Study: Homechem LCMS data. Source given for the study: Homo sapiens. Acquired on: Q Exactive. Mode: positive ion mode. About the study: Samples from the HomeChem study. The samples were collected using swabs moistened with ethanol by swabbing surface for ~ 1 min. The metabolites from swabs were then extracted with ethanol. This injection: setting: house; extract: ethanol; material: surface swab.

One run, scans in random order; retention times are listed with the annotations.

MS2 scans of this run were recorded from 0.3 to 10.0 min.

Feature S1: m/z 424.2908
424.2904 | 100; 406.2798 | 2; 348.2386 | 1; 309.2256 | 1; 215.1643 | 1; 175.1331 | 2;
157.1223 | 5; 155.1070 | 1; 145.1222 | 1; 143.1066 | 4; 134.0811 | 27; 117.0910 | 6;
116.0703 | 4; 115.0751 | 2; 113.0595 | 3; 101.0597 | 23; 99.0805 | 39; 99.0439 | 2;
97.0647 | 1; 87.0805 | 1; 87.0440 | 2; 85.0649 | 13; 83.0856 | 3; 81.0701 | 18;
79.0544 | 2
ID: The ion is best explained as C20H42NO8+. Observed at 3.1 min.
Peak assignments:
- 424.2904 C20H42NO8+ (precursor)
- 406.2798 C20H40NO7+ (H2O lost)
- 175.1331 C9H19O3+
- 157.1223 C9H17O2+
- 143.1066 C8H15O2+
- 134.0811 C5H12NO3+
- 117.0910 C6H13O2+
- 116.0703 C5H10NO2+
- 115.0751 C6H11O2+
- 113.0595 C6H9O2+
- 101.0597 C5H9O2+
- 99.0805 C6H11O+
- 99.0439 C5H7O2+
- 87.0440 C4H7O2+
- 85.0649 C5H9O+
- 83.0856 C6H11+
- 81.0701 C6H9+
- 79.0544 C6H7+

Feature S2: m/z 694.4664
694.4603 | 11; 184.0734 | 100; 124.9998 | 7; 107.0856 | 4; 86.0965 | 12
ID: Lipid PC 27:1;O2 (C35H69NO10P, [M]+); chains and positions are not fixed. Estimated probability 0.91. Observed at 6.9 min.
Peak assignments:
- 694.4603 C35H69NO10P+ (precursor)
- 184.0734 C5H15NO4P+
- 124.9998 C2H6O4P+
- 107.0856 C8H11+
- 86.0965 C5H12N+

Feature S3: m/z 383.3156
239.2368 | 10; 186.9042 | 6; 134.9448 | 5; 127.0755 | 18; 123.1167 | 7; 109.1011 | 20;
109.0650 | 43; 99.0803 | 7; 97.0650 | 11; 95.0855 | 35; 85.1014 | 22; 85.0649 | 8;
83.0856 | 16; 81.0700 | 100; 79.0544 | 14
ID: Best ion formula, uncertain: C23H43O4+. Estimated probability 0.72. Observed at 8.4 min.
Peak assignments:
- 239.2368 C16H31O+ (C7H12O3 lost)
- 127.0755 C7H11O2+
- 123.1167 C9H15+
- 109.1011 C8H13+
- 109.0650 C7H9O+
- 99.0803 C6H11O+
- 97.0650 C6H9O+
- 95.0855 C7H11+
- 85.1014 C6H13+
- 85.0649 C5H9O+
- 83.0856 C6H11+
- 81.0700 C6H9+
- 79.0544 C6H7+

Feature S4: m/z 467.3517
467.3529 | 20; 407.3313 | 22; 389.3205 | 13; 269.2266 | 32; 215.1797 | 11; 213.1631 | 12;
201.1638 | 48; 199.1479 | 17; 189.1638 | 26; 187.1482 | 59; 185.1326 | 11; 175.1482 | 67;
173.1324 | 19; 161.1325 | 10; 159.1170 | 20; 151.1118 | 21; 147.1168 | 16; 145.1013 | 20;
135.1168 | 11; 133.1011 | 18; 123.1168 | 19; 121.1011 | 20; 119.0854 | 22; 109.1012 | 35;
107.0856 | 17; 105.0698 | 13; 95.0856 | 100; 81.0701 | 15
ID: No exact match. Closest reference: a known compound, CC(=CCCC(C)C1CCC2(C)C3=CCC4C(C)(C)C(=O)CCC4(C)C3CCC12C)C(=O)O ([M+H-H2O]+ 437.3414), shifted by +30.0106 (+CH2O). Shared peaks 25, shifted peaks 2. That gives C31H47O3+. Treat the relationship as a lead only. Observed at 7.9 min.
Peak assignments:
- 467.3529 C31H47O3+ (precursor)
- 215.1797 C16H23+
- 201.1638 C15H21+
- 189.1638 C14H21+
- 187.1482 C14H19+
- 185.1326 C14H17+
- 175.1482 C13H19+
- 173.1324 C13H17+
- 161.1325 C12H17+
- 159.1170 C12H15+
- 151.1118 C10H15O+
- 147.1168 C11H15+
- 145.1013 C11H13+
- 135.1168 C10H15+
- 133.1011 C10H13+
- 123.1168 C9H15+
- 121.1011 C9H13+
- 119.0854 C9H11+
- 109.1012 C8H13+
- 107.0856 C8H11+
- 105.0698 C8H9+
- 95.0856 C7H11+
- 81.0701 C6H9+

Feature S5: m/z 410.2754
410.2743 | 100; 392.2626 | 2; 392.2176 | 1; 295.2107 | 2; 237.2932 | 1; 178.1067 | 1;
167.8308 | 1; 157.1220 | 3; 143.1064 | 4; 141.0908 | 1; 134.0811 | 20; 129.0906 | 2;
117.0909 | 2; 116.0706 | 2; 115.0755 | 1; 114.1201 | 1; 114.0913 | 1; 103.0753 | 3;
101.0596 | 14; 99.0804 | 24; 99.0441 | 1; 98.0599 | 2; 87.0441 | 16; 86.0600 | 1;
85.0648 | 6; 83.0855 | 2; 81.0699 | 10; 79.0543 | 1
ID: Best ion formula, uncertain: C19H40NO8+. Estimated probability 0.59. Observed at 2.9 min.
Peak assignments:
- 410.2743 C19H40NO8+ (precursor)
- 295.2107 C14H31O6+ (C5H9NO2 lost)
- 178.1067 C7H16NO4+
- 157.1220 C9H17O2+
- 143.1064 C8H15O2+
- 141.0908 C8H13O2+
- 134.0811 C5H12NO3+
- 129.0906 C7H13O2+
- 117.0909 C6H13O2+
- 116.0706 C5H10NO2+
- 115.0755 C6H11O2+
- 114.0913 C6H12NO+
- 103.0753 C5H11O2+
- 101.0596 C5H9O2+
- 99.0804 C6H11O+
- 99.0441 C5H7O2+
- 98.0599 C5H8NO+
- 87.0441 C4H7O2+
- 86.0600 C4H8NO+
- 85.0648 C5H9O+
- 83.0855 C6H11+
- 81.0699 C6H9+
- 79.0543 C6H7+
